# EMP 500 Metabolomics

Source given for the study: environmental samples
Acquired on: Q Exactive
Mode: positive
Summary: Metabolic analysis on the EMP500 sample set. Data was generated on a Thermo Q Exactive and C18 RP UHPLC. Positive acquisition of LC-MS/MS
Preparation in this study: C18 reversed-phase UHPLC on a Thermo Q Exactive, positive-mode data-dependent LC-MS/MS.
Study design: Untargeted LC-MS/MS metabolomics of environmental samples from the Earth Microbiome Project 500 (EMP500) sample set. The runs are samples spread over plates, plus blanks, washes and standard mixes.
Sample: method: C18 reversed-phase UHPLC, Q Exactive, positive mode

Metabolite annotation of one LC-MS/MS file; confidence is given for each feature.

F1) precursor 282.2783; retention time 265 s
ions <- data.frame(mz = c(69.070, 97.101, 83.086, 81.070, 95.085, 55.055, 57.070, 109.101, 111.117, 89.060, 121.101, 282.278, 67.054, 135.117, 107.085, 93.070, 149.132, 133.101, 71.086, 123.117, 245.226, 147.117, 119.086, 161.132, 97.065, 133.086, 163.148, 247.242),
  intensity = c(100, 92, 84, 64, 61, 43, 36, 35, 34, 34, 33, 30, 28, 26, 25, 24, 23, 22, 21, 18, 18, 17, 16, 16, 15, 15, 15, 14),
  assignment = c("C5H9+", "C7H13+", "C6H11+", "C6H9+", "C7H11+", "C4H7+", "C4H9+", "C8H13+", "C8H15+", NA, "C9H13+", "C18H36NO+ (precursor)", "C5H7+", "C10H15+", "C8H11+", "C7H9+", "C11H17+", "C10H13+", "C5H11+", "C9H15+", NA, "C11H15+", "C9H11+", NA, "C6H9O+", NA, NA, "C18H31+ (loss of H2O + NH3)"))
Composition C18H36NO+; not identified further. Estimated probability 1.00.

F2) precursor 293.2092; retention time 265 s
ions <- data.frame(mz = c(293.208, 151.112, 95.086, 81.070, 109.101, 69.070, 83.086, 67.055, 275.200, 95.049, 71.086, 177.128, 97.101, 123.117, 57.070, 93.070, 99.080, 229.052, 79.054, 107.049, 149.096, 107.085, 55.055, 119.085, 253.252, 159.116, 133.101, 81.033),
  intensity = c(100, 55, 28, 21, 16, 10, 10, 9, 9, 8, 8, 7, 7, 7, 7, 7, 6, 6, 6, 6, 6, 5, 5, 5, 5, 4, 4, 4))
No confident match or formula.

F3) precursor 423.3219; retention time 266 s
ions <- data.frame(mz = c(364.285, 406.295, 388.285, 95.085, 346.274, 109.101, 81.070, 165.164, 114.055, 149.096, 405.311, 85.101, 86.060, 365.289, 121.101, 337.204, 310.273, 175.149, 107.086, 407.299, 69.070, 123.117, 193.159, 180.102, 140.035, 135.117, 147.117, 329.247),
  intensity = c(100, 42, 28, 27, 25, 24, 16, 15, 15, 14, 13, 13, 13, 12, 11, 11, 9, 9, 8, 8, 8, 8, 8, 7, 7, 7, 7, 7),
  assignment = c("C22H38NO3+ (loss of C2H5NO)", "C24H40NO4+ (loss of NH3)", "C24H38NO3+ (loss of H2O + NH3)", "C7H11+", "C22H36NO2+ (loss of C2H7NO2)", "C8H13+", "C6H9+", "C12H21+", "C5H8NO2+", "C10H13O+", "C24H41N2O3+ (loss of H2O)", "C6H13+", "C4H8NO+", NA, "C9H13+", NA, "C19H36NO2+", "C13H19+", "C8H11+", NA, "C5H9+", "C9H15+", "C13H21O+", "C10H14NO2+", "C6H6NO3+", "C10H15+", "C11H15+", "C22H33O2+ (loss of C2H10N2O2)"))
Composition C24H43N2O4+; not identified further. Estimated probability 0.95.

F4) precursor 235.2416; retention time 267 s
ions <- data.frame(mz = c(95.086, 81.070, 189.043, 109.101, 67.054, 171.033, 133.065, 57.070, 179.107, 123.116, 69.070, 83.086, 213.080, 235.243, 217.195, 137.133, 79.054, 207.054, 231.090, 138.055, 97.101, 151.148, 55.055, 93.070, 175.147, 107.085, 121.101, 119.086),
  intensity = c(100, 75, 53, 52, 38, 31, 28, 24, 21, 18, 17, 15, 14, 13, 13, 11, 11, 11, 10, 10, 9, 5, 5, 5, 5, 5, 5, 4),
  assignment = c("C7H11+", "C6H9+", NA, "C8H13+", "C5H7+", NA, NA, "C4H9+", NA, "C9H15+", "C5H9+", "C6H11+", NA, "C17H31+ (precursor)", NA, "C10H17+ (loss of C7H14)", "C6H7+", NA, NA, NA, "C7H13+", "C11H19+ (loss of C6H12)", "C4H7+", "C7H9+", NA, "C8H11+", "C9H13+", NA))
Composition C17H31+; not identified further. Estimated probability 1.00.
Chance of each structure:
heptadeca-8,10-dien-7-ol, CCCCCCC=CC=CC(O)CCCCCC as [M+H-H2O]+: 0.13
heptadeca-9,11-dien-8-ol, CCCCCC=CC=CC(O)CCCCCCC as [M+H-H2O]+: 0.13
heptadeca-7,9-dien-6-ol, CCCCCCCC=CC=CC(O)CCCCC as [M+H-H2O]+: 0.13
3Z,6Z,9Z-Heptadecatriene, CCC=CCC=CCC=CCCCCCCC as [M+H]+: 0.08
something else: 0.53

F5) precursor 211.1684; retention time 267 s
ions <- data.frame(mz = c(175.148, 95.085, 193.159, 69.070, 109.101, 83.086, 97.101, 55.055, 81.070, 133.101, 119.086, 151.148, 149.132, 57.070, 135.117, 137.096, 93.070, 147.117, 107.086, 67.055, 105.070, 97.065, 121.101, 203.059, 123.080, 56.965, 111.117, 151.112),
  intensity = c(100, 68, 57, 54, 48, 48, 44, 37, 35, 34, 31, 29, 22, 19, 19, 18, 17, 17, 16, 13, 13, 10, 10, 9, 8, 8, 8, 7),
  assignment = c("C13H19+ (loss of 2 H2O)", "C7H11+", "C13H21O+ (loss of H2O)", "C5H9+", "C8H13+", "C6H11+", "C7H13+", "C4H7+", "C6H9+", "C10H13+ (loss of C3H10O2)", NA, "C11H19+ (loss of C2H4O2)", "C11H17+ (loss of C2H6O2)", "C4H9+", "C10H15+ (loss of C3H8O2)", "C9H13O+ (loss of C4H10O)", "C7H9+", "C11H15+ (loss of C2H8O2)", "C8H11+", "C5H7+", "C8H9+", "C6H9O+", "C9H13+ (loss of C4H10O2)", NA, "C8H11O+ (loss of C5H12O)", NA, "C8H15+", "C10H15O+ (loss of C3H8O)"))
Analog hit: 12-Hydroxy lauric acid | O=C(O)CCCCCCCCCCCO | [M+H-H2O]+ | delta +12.0000 | +C. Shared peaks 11, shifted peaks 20. That gives C13H23O2+. The scaffold is a hypothesis.

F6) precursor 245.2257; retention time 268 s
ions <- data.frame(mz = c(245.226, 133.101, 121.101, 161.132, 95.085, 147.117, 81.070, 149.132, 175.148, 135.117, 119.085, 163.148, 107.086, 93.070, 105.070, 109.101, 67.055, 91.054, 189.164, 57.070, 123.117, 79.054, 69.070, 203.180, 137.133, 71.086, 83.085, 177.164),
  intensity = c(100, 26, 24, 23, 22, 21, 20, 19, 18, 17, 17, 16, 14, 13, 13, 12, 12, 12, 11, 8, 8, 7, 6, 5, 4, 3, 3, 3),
  assignment = c("C18H29+ (precursor)", "C10H13+", "C9H13+", "C12H17+ (loss of C6H12)", "C7H11+", "C11H15+ (loss of C7H14)", "C6H9+", "C11H17+ (loss of C7H12)", "C13H19+ (loss of C5H10)", "C10H15+", "C9H11+", "C12H19+ (loss of C6H10)", "C8H11+", "C7H9+", "C8H9+", "C8H13+", "C5H7+", "C7H7+", "C14H21+ (loss of C4H8)", "C4H9+", "C9H15+", "C6H7+", "C5H9+", "C15H23+ (loss of C3H6)", "C10H17+", "C5H11+", "C6H11+", "C13H21+ (loss of C5H8)"))
Composition C18H29+; not identified further. Estimated probability 1.00. Co-elutes with F1, which gives this ion as a fragment: possibly formed in the source.

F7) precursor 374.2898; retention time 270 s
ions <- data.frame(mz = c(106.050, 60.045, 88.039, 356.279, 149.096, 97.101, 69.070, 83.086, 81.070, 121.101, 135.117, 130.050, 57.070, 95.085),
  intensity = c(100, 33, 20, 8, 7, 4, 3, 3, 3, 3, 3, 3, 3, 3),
  assignment = c("C3H8NO3+", "C2H6NO+", "C3H6NO2+", "C20H38NO4+ (loss of H2O)", NA, "C7H13+", "C5H9+", "C6H11+", "C6H9+", "C9H13+", "C10H15+", "C5H8NO3+", "C4H9+", "C7H11+"))
Level 3: related to the [M+H]+ ion of 3-hydroxyhexadecanoyl serine, CCCCCCCCCCCCCC(O)CC(=O)NC(CO)C(=O)O, with +CH2 (+14.0157 Da). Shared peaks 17, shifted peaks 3. That gives C20H39NO5 ([M+H]+). Probably one more CH2 (methylated form or homolog); the site is not known.

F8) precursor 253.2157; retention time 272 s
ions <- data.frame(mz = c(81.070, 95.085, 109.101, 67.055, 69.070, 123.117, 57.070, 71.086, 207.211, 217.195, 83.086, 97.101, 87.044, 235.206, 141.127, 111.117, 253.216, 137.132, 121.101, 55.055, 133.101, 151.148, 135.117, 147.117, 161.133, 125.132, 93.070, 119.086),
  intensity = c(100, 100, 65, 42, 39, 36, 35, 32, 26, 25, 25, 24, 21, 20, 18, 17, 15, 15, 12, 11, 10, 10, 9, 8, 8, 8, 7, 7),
  assignment = c("C6H9+", "C7H11+", "C8H13+", "C5H7+", "C5H9+", "C9H15+", "C4H9+", "C5H11+", "C15H27+ (loss of CH2O2)", "C16H25+ (loss of 2 H2O)", "C6H11+", "C7H13+", NA, "C16H27O+ (loss of H2O)", "C9H17O+", "C8H15+", "C16H29O2+ (precursor)", "C10H17+", "C9H13+", "C4H7+", "C10H13+", "C11H19+", "C10H15+", NA, NA, "C9H17+", "C7H9+", "C9H11+"))
Level 3: related to the [M+H-2H2O]+ ion of 8-hydroxy-8-(3-octyloxiran-2-yl)octanoic acid, CCCCCCCCC1OC1C(O)CCCCCCC(=O)O, with -C2H2 (-26.0157 Da). 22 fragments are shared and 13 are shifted. Ion formula C16H29O2+. Treat the relationship as a lead only.

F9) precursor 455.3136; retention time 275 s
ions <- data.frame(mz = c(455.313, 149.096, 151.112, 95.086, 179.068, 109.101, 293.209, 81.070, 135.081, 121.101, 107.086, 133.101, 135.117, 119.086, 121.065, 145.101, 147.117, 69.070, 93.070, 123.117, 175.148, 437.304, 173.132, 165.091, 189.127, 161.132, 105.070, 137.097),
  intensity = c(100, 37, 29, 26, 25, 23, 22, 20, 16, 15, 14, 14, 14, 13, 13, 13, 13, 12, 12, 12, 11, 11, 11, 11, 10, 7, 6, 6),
  assignment = c("C29H43O4+ (precursor)", "C10H13O+", "C10H15O+", "C7H11+", NA, "C8H13+", "C18H29O3+", "C6H9+", "C9H11O+", "C9H13+", "C8H11+", "C10H13+", "C10H15+", "C9H11+", "C8H9O+", "C11H13+", "C11H15+", "C5H9+", "C7H9+", "C9H15+", "C13H19+", "C29H41O3+ (loss of H2O)", "C13H17+", "C10H13O2+", "C13H17O+", "C12H17+", "C8H9+", "C9H13O+"))
Ion formula probably C29H43O4+. Estimated probability 0.77.

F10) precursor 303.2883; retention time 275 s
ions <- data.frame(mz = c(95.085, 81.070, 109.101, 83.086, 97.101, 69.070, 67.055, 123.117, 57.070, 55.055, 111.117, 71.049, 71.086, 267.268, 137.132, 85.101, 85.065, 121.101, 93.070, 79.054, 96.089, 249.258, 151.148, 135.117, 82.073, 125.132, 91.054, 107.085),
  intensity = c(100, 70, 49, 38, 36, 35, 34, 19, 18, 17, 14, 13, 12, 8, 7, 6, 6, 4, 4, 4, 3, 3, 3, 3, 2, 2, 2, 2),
  assignment = c("C7H11+", "C6H9+", "C8H13+", "C6H11+", "C7H13+", "C5H9+", "C5H7+", "C9H15+", "C4H9+", "C4H7+", "C8H15+", NA, "C5H11+", "C18H35O+ (loss of 2 H2O)", "C10H17+", "C6H13+", NA, NA, NA, NA, NA, "C18H33+ (loss of 3 H2O)", "C11H19+", NA, NA, NA, NA, NA))
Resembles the [M+H-H2O]+ spectrum of 9,10-Dihydroxystearic acid (CCCCCCCCC(O)C(O)CCCCCCCC(=O)O, m/z 299.2581); the precursor differs by +H4. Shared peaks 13, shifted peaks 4. Ion formula C18H39O3+. Suggests four more hydrogens. The scaffold is a hypothesis.

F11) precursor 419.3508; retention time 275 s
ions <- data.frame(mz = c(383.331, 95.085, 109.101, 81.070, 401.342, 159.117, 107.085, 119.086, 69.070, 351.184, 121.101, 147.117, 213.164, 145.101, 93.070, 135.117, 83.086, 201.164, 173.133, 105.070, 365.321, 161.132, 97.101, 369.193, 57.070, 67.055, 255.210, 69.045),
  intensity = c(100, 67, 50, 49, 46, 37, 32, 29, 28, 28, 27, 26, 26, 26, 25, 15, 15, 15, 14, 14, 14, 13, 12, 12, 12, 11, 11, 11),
  assignment = c("C27H43O+ (loss of 2 H2O)", "C7H11+", "C8H13+", "C6H9+", "C27H45O2+ (loss of H2O)", "C12H15+", "C8H11+", "C9H11+", "C5H9+", NA, "C9H13+", "C11H15+", "C16H21+", "C11H13+", "C7H9+", "C10H15+", "C6H11+", "C15H21+", "C13H17+", "C8H9+", "C27H41+ (loss of 3 H2O)", "C12H17+", "C7H13+", NA, "C4H9+", "C5H7+", NA, NA))
Composition C27H47O3+; not identified further. Likely class: Steroids and steroid derivatives. Estimated probability 1.00.

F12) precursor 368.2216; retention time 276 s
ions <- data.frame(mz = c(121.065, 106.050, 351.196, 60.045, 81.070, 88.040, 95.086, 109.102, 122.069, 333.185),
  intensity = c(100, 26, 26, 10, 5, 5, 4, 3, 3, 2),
  assignment = c("C8H9O+", "C3H8NO3+", "C23H27O3+ (loss of NH3)", "C2H6NO+", "C6H9+", "C3H6NO2+", "C7H11+", NA, NA, NA))
Ion formula probably C23H30NO3+. Estimated probability 0.75.

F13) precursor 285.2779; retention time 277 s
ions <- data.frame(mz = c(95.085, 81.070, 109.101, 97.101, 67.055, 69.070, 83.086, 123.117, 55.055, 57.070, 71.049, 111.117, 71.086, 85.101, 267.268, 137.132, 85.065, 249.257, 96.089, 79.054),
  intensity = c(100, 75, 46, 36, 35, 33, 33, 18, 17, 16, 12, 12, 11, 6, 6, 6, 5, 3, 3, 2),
  assignment = c("C7H11+", "C6H9+", "C8H13+", "C7H13+", "C5H7+", "C5H9+", "C6H11+", "C9H15+", "C4H7+", "C4H9+", "C4H7O+", "C8H15+", "C5H11+", "C6H13+", "C18H35O+ (loss of H2O)", "C10H17+", "C5H9O+", NA, NA, NA))
Composition C18H37O2+; not identified further. Likely class: Fatty Acyls. Estimated probability 1.00.

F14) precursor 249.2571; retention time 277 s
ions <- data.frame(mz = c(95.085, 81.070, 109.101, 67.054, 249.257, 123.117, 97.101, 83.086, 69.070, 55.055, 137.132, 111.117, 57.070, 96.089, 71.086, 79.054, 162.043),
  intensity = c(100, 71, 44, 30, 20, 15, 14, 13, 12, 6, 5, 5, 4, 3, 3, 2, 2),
  assignment = c("C7H11+", "C6H9+", "C8H13+", "C5H7+", "C18H33+ (precursor)", "C9H15+", "C7H13+", "C6H11+", "C5H9+", "C4H7+", "C10H17+", "C8H15+", "C4H9+", NA, NA, NA, NA))
Composition C18H33+; not identified further. Estimated probability 1.00.

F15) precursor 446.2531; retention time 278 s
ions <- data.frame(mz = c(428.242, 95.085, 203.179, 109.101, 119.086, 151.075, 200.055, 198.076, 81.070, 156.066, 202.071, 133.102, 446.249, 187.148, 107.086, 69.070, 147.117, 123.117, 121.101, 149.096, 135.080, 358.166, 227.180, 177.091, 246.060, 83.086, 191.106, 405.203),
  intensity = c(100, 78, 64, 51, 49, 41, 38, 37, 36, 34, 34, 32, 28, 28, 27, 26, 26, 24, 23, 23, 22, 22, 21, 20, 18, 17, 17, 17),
  assignment = c("C25H34NO5+ (loss of H2O)", "C7H11+", "C15H23+", "C8H13+", "C9H11+", NA, "C8H10NO5+", "C9H12NO4+", NA, "C7H10NO3+", "C8H12NO5+", "C10H13+", "C25H36NO6+ (precursor)", "C14H19+", "C8H11+", NA, "C11H15+", "C9H15+", "C9H13+", NA, NA, "C20H24NO5+ (loss of C5H12O)", "C17H23+", NA, NA, NA, NA, NA))
[M+H]+ of C25H35NO6; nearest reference CC=C(C)C1C=CC2CC(C)CC(C)C2C1C(O)=C1C(=O)NC(CC(C)(O)C(=O)O)C1=O, or a close isomer. The isomer CC=C(C)C1C=CC2CC(C)CC(C)C2C1C(=O)c1c(O)[nH]c(CC(C)(O)C(=O)O)c1O fits about as well. (Prenol lipids)

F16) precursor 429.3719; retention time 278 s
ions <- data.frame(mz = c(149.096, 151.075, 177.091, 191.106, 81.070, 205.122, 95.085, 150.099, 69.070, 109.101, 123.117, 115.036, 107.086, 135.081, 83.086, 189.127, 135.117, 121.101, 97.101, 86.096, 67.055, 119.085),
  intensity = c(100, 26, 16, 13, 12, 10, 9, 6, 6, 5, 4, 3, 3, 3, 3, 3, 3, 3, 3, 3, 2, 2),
  assignment = c("C10H13O+", "C9H11O2+", "C11H13O2+", "C12H15O2+", "C6H9+", "C13H17O2+", "C7H11+", NA, "C5H9+", "C8H13+", "C9H15+", NA, NA, NA, NA, NA, NA, NA, NA, NA, NA, NA))
Composition C29H49O2+; not identified further. Likely class: Prenol lipids. Estimated probability 0.99.
Chance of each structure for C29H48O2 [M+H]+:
CC(=CCCC1(C)CCc2c(C)c(O)c(C)c(C)c2O1)CCCC(C)CCCC(C)C: 0.32
CCC(C)=CCCC(C)CCCC(C)CCCC1(C)CCc2cc(O)c(C)c(C)c2O1: 0.04
Cc1c(C)c2c(c(C)c1O)CCC(C)(CCCC(C)CCCC(C)CCC1CC1C)O2: 0.03
something else: 0.61

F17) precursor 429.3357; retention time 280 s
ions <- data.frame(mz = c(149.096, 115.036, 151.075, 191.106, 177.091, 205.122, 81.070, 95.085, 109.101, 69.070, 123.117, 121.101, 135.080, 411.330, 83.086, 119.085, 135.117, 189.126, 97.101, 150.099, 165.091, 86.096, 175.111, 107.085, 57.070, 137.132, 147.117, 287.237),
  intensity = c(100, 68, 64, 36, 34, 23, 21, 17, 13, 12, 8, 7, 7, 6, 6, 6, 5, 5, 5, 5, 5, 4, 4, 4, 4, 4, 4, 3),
  assignment = c("C10H13O+", NA, "C9H11O2+", "C12H15O2+", "C11H13O2+", "C13H17O2+", "C6H9+", "C7H11+", "C8H13+", "C5H9+", "C9H15+", "C9H13+", "C9H11O+", NA, "C6H11+", "C9H11+", "C10H15+", "C13H17O+", "C7H13+", NA, "C10H13O2+", NA, "C12H15O+", "C8H11+", "C4H9+", NA, NA, NA))
Composition C28H45O3+; not identified further. Likely class: Prenol lipids. Estimated probability 0.97.
Chance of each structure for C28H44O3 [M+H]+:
CC(C)=CCCC(C)=CCCC(C)=CCCC(C)(O)CCc1c(C)c(O)cc(C)c1O: 0.06
CC(C)=CCCC(C)=CCCC(C)=CCCC(C)(O)CCc1cc(O)c(C)c(C)c1O: 0.05
CC(=CCCC1(C)CCc2cc(O)c(C)c(C)c2O1)CCC=C(C)CCCC(C)CO (in silico): 0.03
something else: 0.86

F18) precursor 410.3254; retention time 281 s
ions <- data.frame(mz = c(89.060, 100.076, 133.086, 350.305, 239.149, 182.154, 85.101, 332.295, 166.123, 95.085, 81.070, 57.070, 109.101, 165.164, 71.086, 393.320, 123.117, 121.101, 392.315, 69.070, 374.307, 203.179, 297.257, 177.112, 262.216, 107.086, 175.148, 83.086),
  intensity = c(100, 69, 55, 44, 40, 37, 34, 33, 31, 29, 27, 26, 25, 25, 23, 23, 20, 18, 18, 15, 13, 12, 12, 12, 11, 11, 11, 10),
  assignment = c(NA, "C5H10NO+", NA, "C22H40NO2+ (loss of C2H4O2)", NA, "C11H20NO+", "C6H13+", "C22H38NO+ (loss of C2H6O3)", "C10H16NO+", "C7H11+", "C6H9+", "C4H9+", "C8H13+", "C12H21+", "C5H11+", NA, "C9H15+", "C9H13+", "C24H42NO3+ (loss of H2O)", "C5H9+", "C24H40NO2+ (loss of 2 H2O)", "C15H23+", "C22H33+", NA, "C17H28NO+", "C8H11+", "C13H19+", "C6H11+"))
Composition C24H44NO4+; not identified further. Estimated probability 0.99.

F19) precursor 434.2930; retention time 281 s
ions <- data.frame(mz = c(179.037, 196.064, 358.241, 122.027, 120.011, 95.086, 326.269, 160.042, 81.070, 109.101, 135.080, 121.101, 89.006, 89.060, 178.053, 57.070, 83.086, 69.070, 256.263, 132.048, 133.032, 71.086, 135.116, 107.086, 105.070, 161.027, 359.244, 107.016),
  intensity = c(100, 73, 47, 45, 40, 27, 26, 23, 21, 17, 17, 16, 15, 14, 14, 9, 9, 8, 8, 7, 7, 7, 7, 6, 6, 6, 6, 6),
  assignment = c("C6H11O4S+", "C6H14NO4S+", "C19H36NO3S+ (loss of C3H8O2)", "C3H8NO2S+", "C3H6NO2S+", "C7H11+", "C19H36NO3+", "C6H10NO2S+", "C6H9+", "C8H13+", "C9H11O+", "C9H13+", "C3H5OS+", NA, "C6H12NO3S+", "C4H9+", "C6H11+", "C5H9+", "C16H34NO+", "C5H10NOS+", "C5H9O2S+", "C5H11+", "C10H15+", "C8H11+", "C8H9+", "C6H9O3S+", NA, "C3H7O2S+"))
Likely formula C22H43NO5S ([M+H]+, ion C22H44NO5S+). Likely class: Carboxylic acids and derivatives. Estimated probability 0.96.
Chance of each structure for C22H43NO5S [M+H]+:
CCCCCCCCCCCCCCCC(=O)NC(CSCC(O)CO)C(=O)O: 0.50
CCCCCCCCCCCCCCCC(=O)NC(CSC(CO)CO)C(=O)O: 0.09
something else: 0.41

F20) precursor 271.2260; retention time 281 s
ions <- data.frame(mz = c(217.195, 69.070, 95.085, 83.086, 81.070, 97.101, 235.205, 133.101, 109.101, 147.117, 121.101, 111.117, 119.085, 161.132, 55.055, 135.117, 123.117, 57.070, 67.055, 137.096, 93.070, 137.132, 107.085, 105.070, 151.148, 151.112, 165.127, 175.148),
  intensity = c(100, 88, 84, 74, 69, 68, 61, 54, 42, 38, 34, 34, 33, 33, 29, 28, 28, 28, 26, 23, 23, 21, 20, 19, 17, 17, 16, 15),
  assignment = c("C16H25+ (loss of 3 H2O)", "C5H9+", "C7H11+", "C6H11+", "C6H9+", "C7H13+", "C16H27O+ (loss of 2 H2O)", "C10H13+", "C8H13+", "C11H15+", "C9H13+", NA, "C9H11+", NA, "C4H7+", "C10H15+", "C9H15+", "C4H9+", "C5H7+", "C9H13O+", "C7H9+", "C10H17+", "C8H11+", "C8H9+", NA, NA, NA, "C13H19+ (loss of C3H12O3)"))
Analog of Nephrosteranic acid (CCCCCCCCCCCC1OC(=O)C(C)C1C(=O)O); mass difference -27.9949, -CO. (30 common, 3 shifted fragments) So [M+H]+ of C16H30O3. The formula is firmer than the structure.

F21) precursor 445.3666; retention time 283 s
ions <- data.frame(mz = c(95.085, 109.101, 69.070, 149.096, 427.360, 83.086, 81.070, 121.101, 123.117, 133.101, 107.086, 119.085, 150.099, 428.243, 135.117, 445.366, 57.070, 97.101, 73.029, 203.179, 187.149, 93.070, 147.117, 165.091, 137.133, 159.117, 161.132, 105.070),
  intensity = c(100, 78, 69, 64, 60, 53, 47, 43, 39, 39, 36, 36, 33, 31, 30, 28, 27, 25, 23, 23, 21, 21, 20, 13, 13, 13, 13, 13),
  assignment = c("C7H11+", "C8H13+", "C5H9+", "C10H13O+", NA, "C6H11+", "C6H9+", "C9H13+", "C9H15+", "C10H13+", "C8H11+", "C9H11+", NA, NA, "C10H15+", "C29H49O3+ (precursor)", "C4H9+", "C7H13+", "C3H5O2+", "C15H23+", "C14H19+", "C7H9+", "C11H15+", "C10H13O2+", "C10H17+", "C12H15+", "C12H17+", "C8H9+"))
Composition C29H49O3+; not identified further. Estimated probability 1.00.

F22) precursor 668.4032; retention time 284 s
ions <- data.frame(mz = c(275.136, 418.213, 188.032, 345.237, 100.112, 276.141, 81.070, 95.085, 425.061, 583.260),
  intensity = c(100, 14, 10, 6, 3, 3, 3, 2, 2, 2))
No confident match or formula.
